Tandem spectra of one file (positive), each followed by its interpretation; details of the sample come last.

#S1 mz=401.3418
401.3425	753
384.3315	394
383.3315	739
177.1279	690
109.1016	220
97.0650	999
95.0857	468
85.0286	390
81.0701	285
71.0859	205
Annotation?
Formula C27H44O2, ion [M+H]+. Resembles 7-alpha-hydroxy-4-cholesten-3-one (CC(C)CCCC(C)C1CCC2C3C(O)CC4=CC(=O)CCC4(C)C3CCC12C) but not peak for peak; possibly an isomer. Alternative with the same formula: 7alpha-Hydroxy-4-cholesten-3-one (CC(C)CCCC(C)C1CCC2C3C(O)C=C4CC(=O)CCC4(C)C3CCC12C). Observed at 6.0 min.
Assigned peaks: 71.0859: C5H11+; 81.0701: C6H9+; 95.0857: C7H11+; 97.0650: C6H9O+; 109.1016: C8H13+; 177.1279: C12H17O+; 383.3315: C27H43O+ (H2O lost); 401.3425: C27H45O2+ precursor

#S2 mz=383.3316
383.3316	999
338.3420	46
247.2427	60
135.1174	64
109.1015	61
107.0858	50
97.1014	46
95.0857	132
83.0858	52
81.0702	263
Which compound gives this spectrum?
Composition C27H43O+; not identified further. Likely class: Steroids and steroid derivatives. Observed at 6.7 min.
Assigned peaks: 81.0702: C6H9+; 83.0858: C6H11+; 95.0857: C7H11+; 97.1014: C7H13+; 107.0858: C8H11+; 109.1015: C8H13+; 135.1174: C10H15+; 247.2427: C18H31+; 383.3316: C27H43O+ precursor
Possible structures for C27H42O [M+H]+ (probability): 0.15 CC(C)CCCC(C)C1CCC2C3CCC4=CC(=O)C=CC4(C)C3CCC12C; 0.11 3,5-cholestadien-7-one, CC(C)CCCC(C)C1CCC2C3C(=O)C=C4C=CCCC4(C)C3CCC12C; 0.74 not listed

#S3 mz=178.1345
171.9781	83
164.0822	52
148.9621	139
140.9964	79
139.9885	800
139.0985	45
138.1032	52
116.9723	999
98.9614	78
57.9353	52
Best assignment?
Unknown. Observed at 6.1 min.

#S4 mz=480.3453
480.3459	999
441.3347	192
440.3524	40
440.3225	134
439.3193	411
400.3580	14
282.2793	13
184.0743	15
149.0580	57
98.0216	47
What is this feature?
Composition C29H47NNaO3+; not identified further. Another ion of the same compound would help confirm this. Observed at 7.3 min.
Assigned peaks: 98.0216: C2H5NNaO2+; 149.0580: C7H10NaO2+; 441.3347: C27H46NaO3+ (C2HN lost); 480.3459: C29H47NNaO3+ precursor

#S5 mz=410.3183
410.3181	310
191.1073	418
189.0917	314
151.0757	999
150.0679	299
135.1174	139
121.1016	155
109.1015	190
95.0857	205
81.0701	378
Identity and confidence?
The ion is best explained as C28H42O2+. Observed at 6.0 min.
Assigned peaks: 81.0701: C6H9+; 95.0857: C7H11+; 109.1015: C8H13+; 121.1016: C9H13+; 135.1174: C10H15+; 150.0679: C9H10O2+•; 151.0757: C9H11O2+; 189.0917: C12H13O2+; 191.1073: C12H15O2+; 410.3181: C28H42O2+ precursor

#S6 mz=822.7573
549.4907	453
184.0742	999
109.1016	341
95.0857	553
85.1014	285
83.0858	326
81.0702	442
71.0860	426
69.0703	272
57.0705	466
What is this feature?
Precursor ion composition C51H100NO6+; no structure assigned. Observed at 6.5 min.
Assigned peaks: 57.0705: C4H9+; 69.0703: C5H9+; 71.0860: C5H11+; 81.0702: C6H9+; 83.0858: C6H11+; 85.1014: C6H13+; 95.0857: C7H11+; 109.1016: C8H13+; 184.0742: C9H12O4+•; 549.4907: C35H65O4+

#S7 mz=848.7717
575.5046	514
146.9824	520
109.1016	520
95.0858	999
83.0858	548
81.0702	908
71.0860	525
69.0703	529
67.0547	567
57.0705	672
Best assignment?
Composition C53H102NO6+; not identified further. Likely class: Glycerolipids. Observed at 6.9 min.
Assigned peaks: 57.0705: C4H9+; 67.0547: C5H7+; 69.0703: C5H9+; 71.0860: C5H11+; 81.0702: C6H9+; 83.0858: C6H11+; 95.0858: C7H11+; 109.1016: C8H13+; 575.5046: C37H67O4+

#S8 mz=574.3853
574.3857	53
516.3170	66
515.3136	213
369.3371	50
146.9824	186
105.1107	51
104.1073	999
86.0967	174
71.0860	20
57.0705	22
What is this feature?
Likely formula C28H58NO7P ([M+Na]+, ion C28H58NNaO7P+). Likely class: Glycerophospholipids. Observed at 7.7 min.
Assigned peaks: 86.0967: C5H12N+; 104.1073: C5H14NO+; 146.9824: C2H5NaO4P+; 369.3371: C23H45O3+; 515.3136: C25H49NaO7P+ (C3H9N lost); 574.3857: C28H58NNaO7P+ precursor

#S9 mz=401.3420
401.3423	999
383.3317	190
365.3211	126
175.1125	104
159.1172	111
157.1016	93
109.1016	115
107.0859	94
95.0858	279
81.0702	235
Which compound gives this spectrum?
[M+H]+, C27H44O2, CC(C)CCCC(C)C1CCC2C3C(=O)C=C4CC(O)CCC4(C)C3CCC12C, 7-Oxocholesterol [level 2]. Observed at 7.3 min.
Assigned peaks: 81.0702: C6H9+; 95.0858: C7H11+; 107.0859: C8H11+; 109.1016: C8H13+; 157.1016: C12H13+; 159.1172: C12H15+; 175.1125: C12H15O+; 365.3211: C27H41+ (2 H2O lost); 383.3317: C27H43O+ (H2O lost); 401.3423: C27H45O2+ precursor

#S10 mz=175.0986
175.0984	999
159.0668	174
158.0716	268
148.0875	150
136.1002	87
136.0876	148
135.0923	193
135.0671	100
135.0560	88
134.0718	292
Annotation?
Tentative composition C9H11N4+. Observed at 6.1 min.
Assigned peaks: 134.0718: C7H8N3+ (C2H3N lost); 135.0671: C6H7N4+ (C3H4 lost); 135.0923: C8H11N2+ (CN2 lost); 136.0876: C7H10N3+ (C2HN lost); 148.0875: C8H10N3+ (HCN lost); 158.0716: C9H8N3+ (NH3 lost); 159.0668: C8H7N4+ (CH4 lost); 175.0984: C9H11N4+ precursor

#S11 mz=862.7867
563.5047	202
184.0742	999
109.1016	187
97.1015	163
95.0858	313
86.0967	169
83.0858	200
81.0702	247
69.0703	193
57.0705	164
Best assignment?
Level 4: C54H104NO6+. Observed at 7.0 min.
Assigned peaks: 57.0705: C4H9+; 69.0703: C5H9+; 81.0702: C6H9+; 83.0858: C6H11+; 86.0967: C5H12N+; 95.0858: C7H11+; 97.1015: C7H13+; 109.1016: C8H13+; 184.0742: C9H12O4+•; 563.5047: C36H67O4+

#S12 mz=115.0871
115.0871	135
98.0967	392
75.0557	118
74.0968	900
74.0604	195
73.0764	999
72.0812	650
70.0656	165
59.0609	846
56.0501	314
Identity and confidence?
Likely formula C5H10N2O ([M+H]+, ion C5H11N2O+). Observed at 6.4 min.
Assigned peaks: 56.0501: C3H6N+ (C2H5NO lost); 59.0609: C2H7N2+ (C3H4O lost); 70.0656: C4H8N+ (CH3NO lost); 72.0812: C4H10N+ (HNCO lost); 73.0764: C3H9N2+ (C2H2O lost); 74.0604: C3H8NO+ (C2H3N lost); 75.0557: C2H7N2O+ (C3H4 lost); 115.0871: C5H11N2O+ precursor

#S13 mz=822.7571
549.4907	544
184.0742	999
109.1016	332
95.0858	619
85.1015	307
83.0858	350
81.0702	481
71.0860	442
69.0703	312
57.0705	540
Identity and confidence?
Level 4: C51H100NO6+. Observed at 7.5 min.
Assigned peaks: 57.0705: C4H9+; 69.0703: C5H9+; 71.0860: C5H11+; 81.0702: C6H9+; 83.0858: C6H11+; 85.1015: C6H13+; 95.0858: C7H11+; 109.1016: C8H13+; 184.0742: C9H12O4+•; 549.4907: C35H65O4+

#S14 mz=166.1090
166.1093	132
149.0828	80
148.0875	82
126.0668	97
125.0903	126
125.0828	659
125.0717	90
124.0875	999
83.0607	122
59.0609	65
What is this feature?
Composition C7H12N5+; not identified further. Observed at 7.4 min.
Assigned peaks: 59.0609: C2H7N2+; 83.0607: C4H7N2+ (C3H5N3 lost); 124.0875: C6H10N3+ (CH2N2 lost); 125.0828: C5H9N4+ (C2H3N lost); 149.0828: C7H9N4+ (NH3 lost); 166.1093: C7H12N5+ precursor

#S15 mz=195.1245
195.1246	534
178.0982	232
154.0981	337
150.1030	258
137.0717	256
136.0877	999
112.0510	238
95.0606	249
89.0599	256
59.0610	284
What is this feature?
Tentative composition C9H15N4O+. Observed at 7.0 min.
Assigned peaks: 59.0610: C2H7N2+; 95.0606: C5H7N2+; 112.0510: C4H6N3O+ (C5H9N lost); 136.0877: C7H10N3+ (C2H5NO lost); 137.0717: C7H9N2O+ (C2H6N2 lost); 150.1030: C8H12N3+ (CH3NO lost); 154.0981: C7H12N3O+ (C2H3N lost); 178.0982: C9H12N3O+ (NH3 lost); 195.1246: C9H15N4O+ precursor

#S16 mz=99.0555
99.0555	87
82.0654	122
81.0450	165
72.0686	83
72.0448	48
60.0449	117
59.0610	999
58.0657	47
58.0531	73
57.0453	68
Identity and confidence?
Composition C4H7N2O+; not identified further. Observed at 7.3 min.
Assigned peaks: 57.0453: C2H5N2+ (C2H2O lost); 60.0449: C2H6NO+ (C2HN lost); 72.0448: C3H6NO+ (HCN lost); 81.0450: C4H5N2+ (H2O lost); 99.0555: C4H7N2O+ precursor

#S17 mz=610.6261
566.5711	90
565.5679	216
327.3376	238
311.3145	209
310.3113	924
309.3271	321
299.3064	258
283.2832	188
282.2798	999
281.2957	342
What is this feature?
Composition C38H80N3O2+; not identified further. Another ion of the same compound would help confirm this. Observed at 7.1 min.
Assigned peaks: 281.2957: C18H37N2+; 282.2798: C18H36NO+; 299.3064: C18H39N2O+; 309.3271: C20H41N2+; 310.3113: C20H40NO+; 327.3376: C20H43N2O+; 565.5679: C36H73N2O2+ (C2H7N lost)

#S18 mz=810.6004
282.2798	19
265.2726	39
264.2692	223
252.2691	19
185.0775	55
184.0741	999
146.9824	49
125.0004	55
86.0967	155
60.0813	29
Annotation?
Lipid PC 38:4 (C46H84NO8P, [M+H]+); chains and positions are not fixed. Observed at 7.3 min.
Assigned peaks: 86.0967: C5H12N+; 125.0004: C2H6O4P+; 184.0741: C5H15NO4P+; 264.2692: C18H34N+

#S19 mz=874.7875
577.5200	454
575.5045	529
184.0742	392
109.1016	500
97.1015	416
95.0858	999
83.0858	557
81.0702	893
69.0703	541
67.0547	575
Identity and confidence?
Formula only (level 4): ion C55H104NO6+; adduct uncertain. Observed at 7.4 min.
Assigned peaks: 67.0547: C5H7+; 69.0703: C5H9+; 81.0702: C6H9+; 83.0858: C6H11+; 95.0858: C7H11+; 97.1015: C7H13+; 109.1016: C8H13+; 184.0742: C9H12O4+•; 575.5045: C37H67O4+; 577.5200: C37H69O4+

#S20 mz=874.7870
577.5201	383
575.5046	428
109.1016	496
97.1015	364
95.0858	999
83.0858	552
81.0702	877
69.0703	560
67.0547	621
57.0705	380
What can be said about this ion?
[M+NH4]+ of TG 52:3, C55H100O6 (rule-based lipid annotation). Only the total of carbons and double bonds is known. Observed at 6.6 min.
Assigned peaks: 57.0705: C4H9+; 67.0547: C5H7+; 69.0703: C5H9+; 81.0702: C6H9+; 83.0858: C6H11+; 95.0858: C7H11+; 97.1015: C7H13+; 109.1016: C8H13+; 575.5046: C37H67O4+; 577.5201: C37H69O4+

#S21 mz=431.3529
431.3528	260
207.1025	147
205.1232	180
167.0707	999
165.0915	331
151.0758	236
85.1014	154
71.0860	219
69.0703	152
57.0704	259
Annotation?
Composition C28H47O3+; not identified further. Observed at 6.7 min.
Assigned peaks: 57.0704: C4H9+; 69.0703: C5H9+; 71.0860: C5H11+; 85.1014: C6H13+; 151.0758: C9H11O2+; 165.0915: C10H13O2+; 167.0707: C9H11O3+; 205.1232: C13H17O2+; 207.1025: C12H15O3+; 431.3528: C28H47O3+ precursor

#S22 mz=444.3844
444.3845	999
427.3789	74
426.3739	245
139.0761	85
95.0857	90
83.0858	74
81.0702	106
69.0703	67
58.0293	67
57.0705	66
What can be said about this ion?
Likely formula C29H49NO2 ([M+H]+, ion C29H50NO2+). Observed at 7.4 min.
Assigned peaks: 57.0705: C4H9+; 58.0293: C2H4NO+; 69.0703: C5H9+; 81.0702: C6H9+; 83.0858: C6H11+; 95.0857: C7H11+; 139.0761: C8H11O2+; 426.3739: C29H48NO+ (H2O lost); 444.3845: C29H50NO2+ precursor

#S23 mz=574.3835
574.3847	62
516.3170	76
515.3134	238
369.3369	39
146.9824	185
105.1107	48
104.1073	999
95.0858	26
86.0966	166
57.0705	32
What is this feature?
Likely formula C28H58NO7P ([M+Na]+, ion C28H58NNaO7P+). Observed at 7.3 min.
Assigned peaks: 86.0966: C5H12N+; 104.1073: C5H14NO+; 146.9824: C2H5NaO4P+; 515.3134: C25H49NaO7P+ (C3H9N lost); 574.3847: C28H58NNaO7P+ precursor

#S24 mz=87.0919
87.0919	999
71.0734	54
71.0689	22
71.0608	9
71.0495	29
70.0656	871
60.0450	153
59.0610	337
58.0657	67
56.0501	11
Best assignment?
Likely formula C4H10N2 ([M+H]+, ion C4H11N2+). Observed at 6.3 min.
Assigned peaks: 58.0657: C3H8N+ (CH3N lost); 59.0610: C2H7N2+ (C2H4 lost); 70.0656: C4H8N+ (NH3 lost); 87.0919: C4H11N2+ precursor
Possible structures for C4H10N2 [M+H]+ (probability): 0.28 Piperazine, C1CNCCN1; 0.05 2-methylazetidin-2-amine, CC1(N)CCN1; 0.04 pyrrolidin-3-amine, NC1CCNC1; 0.63 not listed

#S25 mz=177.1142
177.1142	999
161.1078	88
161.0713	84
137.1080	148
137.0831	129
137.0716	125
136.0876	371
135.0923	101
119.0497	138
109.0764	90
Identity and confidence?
Composition C9H13N4+; not identified further. Observed at 6.4 min.
Assigned peaks: 109.0764: C6H9N2+ (C3H4N2 lost); 135.0923: C8H11N2+ (CH2N2 lost); 136.0876: C7H10N3+ (C2H3N lost); 137.0831: C6H9N4+ (C3H4 lost); 137.1080: C8H13N2+ (CN2 lost); 177.1142: C9H13N4+ precursor

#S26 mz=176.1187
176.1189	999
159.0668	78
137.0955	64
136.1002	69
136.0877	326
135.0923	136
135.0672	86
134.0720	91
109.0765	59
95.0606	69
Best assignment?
Composition C10H14N3+; not identified further. Observed at 6.7 min.
Assigned peaks: 95.0606: C5H7N2+ (C5H7N lost); 109.0765: C6H9N2+ (C4H5N lost); 134.0720: C7H8N3+ (C3H6 lost); 135.0923: C8H11N2+ (C2H3N lost); 136.0877: C7H10N3+ (C3H4 lost); 136.1002: C8H12N2+•; 137.0955: C7H11N3+•; 176.1189: C10H14N3+ precursor

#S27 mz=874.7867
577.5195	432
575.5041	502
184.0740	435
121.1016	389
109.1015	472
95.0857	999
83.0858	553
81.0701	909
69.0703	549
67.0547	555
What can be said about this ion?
Formula only (level 4): ion C55H104NO6+; adduct uncertain. Observed at 6.1 min.
Assigned peaks: 67.0547: C5H7+; 69.0703: C5H9+; 81.0701: C6H9+; 83.0858: C6H11+; 95.0857: C7H11+; 109.1015: C8H13+; 121.1016: C9H13+; 184.0740: C9H12O4+•; 575.5041: C37H67O4+; 577.5195: C37H69O4+

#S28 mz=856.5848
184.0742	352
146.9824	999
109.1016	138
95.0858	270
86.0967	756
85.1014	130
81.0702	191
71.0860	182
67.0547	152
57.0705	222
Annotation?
Lipid PC 40:6 (C48H84NO8P, [M+Na]+); chains and positions are not fixed. Observed at 7.4 min.
Assigned peaks: 57.0705: C4H9+; 67.0547: C5H7+; 71.0860: C5H11+; 81.0702: C6H9+; 85.1014: C6H13+; 86.0967: C5H12N+; 95.0858: C7H11+; 109.1016: C8H13+; 146.9824: C2H5NaO4P+

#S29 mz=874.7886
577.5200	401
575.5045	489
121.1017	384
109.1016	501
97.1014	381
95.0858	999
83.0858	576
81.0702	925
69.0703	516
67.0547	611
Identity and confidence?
Level 3: TG 52:3 | C55H100O6 | [M+NH4]+. Observed at 7.0 min.
Assigned peaks: 67.0547: C5H7+; 69.0703: C5H9+; 81.0702: C6H9+; 83.0858: C6H11+; 95.0858: C7H11+; 97.1014: C7H13+; 109.1016: C8H13+; 121.1017: C9H13+; 575.5045: C37H67O4+; 577.5200: C37H69O4+

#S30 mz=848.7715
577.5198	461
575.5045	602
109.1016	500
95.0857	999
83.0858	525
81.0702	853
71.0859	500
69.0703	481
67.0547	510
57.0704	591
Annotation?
Precursor ion composition C53H102NO6+; no structure assigned. Observed at 6.5 min.
Assigned peaks: 57.0704: C4H9+; 67.0547: C5H7+; 69.0703: C5H9+; 71.0859: C5H11+; 81.0702: C6H9+; 83.0858: C6H11+; 95.0857: C7H11+; 109.1016: C8H13+; 575.5045: C37H67O4+; 577.5198: C37H69O4+

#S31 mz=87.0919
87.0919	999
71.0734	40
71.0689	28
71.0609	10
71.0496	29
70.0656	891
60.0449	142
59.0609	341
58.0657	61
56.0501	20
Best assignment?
Composition C4H11N2+; not identified further. Observed at 6.8 min.
Assigned peaks: 58.0657: C3H8N+ (CH3N lost); 59.0609: C2H7N2+ (C2H4 lost); 70.0656: C4H8N+ (NH3 lost); 87.0919: C4H11N2+ precursor

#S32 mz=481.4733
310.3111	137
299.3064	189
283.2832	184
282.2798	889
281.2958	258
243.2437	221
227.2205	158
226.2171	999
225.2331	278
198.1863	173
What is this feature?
Likely formula C30H60N2O2 ([M+H]+, ion C30H61N2O2+). Observed at 6.9 min.
Assigned peaks: 198.1863: C12H24NO+; 225.2331: C14H29N2+; 226.2171: C14H28NO+; 243.2437: C14H31N2O+; 281.2958: C18H37N2+; 282.2798: C18H36NO+; 299.3064: C18H39N2O+; 310.3111: C20H40NO+
Possible structures for C30H60N2O2 [M+H]+ (probability): 0.18 CCCCCCCCCCCCCCCC(=O)NCCNC(=O)CCCCCCCCCCC (in silico); 0.82 not listed

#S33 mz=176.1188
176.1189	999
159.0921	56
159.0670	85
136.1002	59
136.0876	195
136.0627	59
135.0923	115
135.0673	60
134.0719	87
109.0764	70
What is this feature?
Composition C10H14N3+; not identified further. Observed at 7.2 min.
Assigned peaks: 109.0764: C6H9N2+ (C4H5N lost); 134.0719: C7H8N3+ (C3H6 lost); 135.0923: C8H11N2+ (C2H3N lost); 136.0876: C7H10N3+ (C3H4 lost); 136.1002: C8H12N2+•; 159.0921: C10H11N2+ (NH3 lost); 176.1189: C10H14N3+ precursor

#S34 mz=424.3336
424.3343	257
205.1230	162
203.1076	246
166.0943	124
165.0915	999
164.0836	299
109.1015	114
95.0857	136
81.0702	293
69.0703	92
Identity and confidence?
Level 4: C29H44O2+. Observed at 6.1 min.
Assigned peaks: 69.0703: C5H9+; 81.0702: C6H9+; 95.0857: C7H11+; 109.1015: C8H13+; 164.0836: C10H12O2+•; 165.0915: C10H13O2+; 203.1076: C13H15O2+; 205.1230: C13H17O2+; 424.3343: C29H44O2+ precursor

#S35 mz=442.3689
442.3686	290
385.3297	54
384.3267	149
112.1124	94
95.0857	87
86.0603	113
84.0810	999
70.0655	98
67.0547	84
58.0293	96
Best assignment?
Likely formula C29H47NO2 ([M+H]+, ion C29H48NO2+). Observed at 6.7 min.
Assigned peaks: 58.0293: C2H4NO+; 67.0547: C5H7+; 70.0655: C4H8N+; 84.0810: C5H10N+; 86.0603: C4H8NO+; 95.0857: C7H11+; 112.1124: C7H14N+; 384.3267: C26H42NO+ (C3H6O lost); 442.3686: C29H48NO2+ precursor
Possible structures for C29H47NO2 [M+H]+ (probability): 0.15 COC1CCC2(C)C(CCC3C4CCC5(CC(C)=C4CC32)OC2CC(C)CNC2C5C)C1; 0.10 CC(CC1CCCCN(C)C1=O)C1CCC2C3CC=C4CC(O)CCC4(C)C3CCC12C; 0.06 CCN1CCCC(CC(C)C2CCC3C4CC=C5CC(O)CCC5(C)C4CCC23C)C1=O; 0.04 CC1=C2CC3C(CCC4CC(C)CCC43C)C2CCC2(C1)OC1CC(C)CN(O)C1C2C; 0.03 CC(=O)OC1CCC2(C)C(=CCC3C2CCC2(C)C(C(C)C4CCC(C)CN4)CCC32)C1 (in silico); 0.62 not listed

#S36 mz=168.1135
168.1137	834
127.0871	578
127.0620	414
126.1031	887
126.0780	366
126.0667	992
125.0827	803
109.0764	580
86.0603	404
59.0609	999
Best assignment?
Composition C8H14N3O+; not identified further. Observed at 6.2 min.
Assigned peaks: 59.0609: C2H7N2+; 86.0603: C4H8NO+ (C4H6N2 lost); 109.0764: C6H9N2+ (C2H5NO lost); 126.0667: C5H8N3O+ (C3H6 lost); 126.1031: C6H12N3+ (C2H2O lost); 127.0871: C6H11N2O+ (C2H3N lost); 168.1137: C8H14N3O+ precursor

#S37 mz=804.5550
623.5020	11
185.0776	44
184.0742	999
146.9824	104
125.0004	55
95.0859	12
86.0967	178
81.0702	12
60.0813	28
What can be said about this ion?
Likely formula C46H78NO8P ([M+H]+, ion C46H79NO8P+). Likely class: Glycerophospholipids. Observed at 7.1 min.
Assigned peaks: 86.0967: C5H12N+; 125.0004: C2H6O4P+; 184.0742: C5H15NO4P+

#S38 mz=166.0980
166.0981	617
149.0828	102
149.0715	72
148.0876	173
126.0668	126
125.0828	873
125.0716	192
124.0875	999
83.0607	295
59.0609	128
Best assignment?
Composition C8H12N3O+; not identified further. Observed at 7.1 min.
Assigned peaks: 59.0609: C2H7N2+; 83.0607: C4H7N2+ (C4H5NO lost); 124.0875: C6H10N3+ (C2H2O lost); 125.0716: C6H9N2O+ (C2H3N lost); 126.0668: C5H8N3O+ (C3H4 lost); 148.0876: C8H10N3+ (H2O lost); 149.0715: C8H9N2O+ (NH3 lost); 166.0981: C8H12N3O+ precursor

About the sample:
Organism or sample type: Mus musculus
MS platform: Q Exactive
Preparation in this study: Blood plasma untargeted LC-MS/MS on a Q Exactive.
Sample metadata: time: 10 weeks; material: blood plasma
Project: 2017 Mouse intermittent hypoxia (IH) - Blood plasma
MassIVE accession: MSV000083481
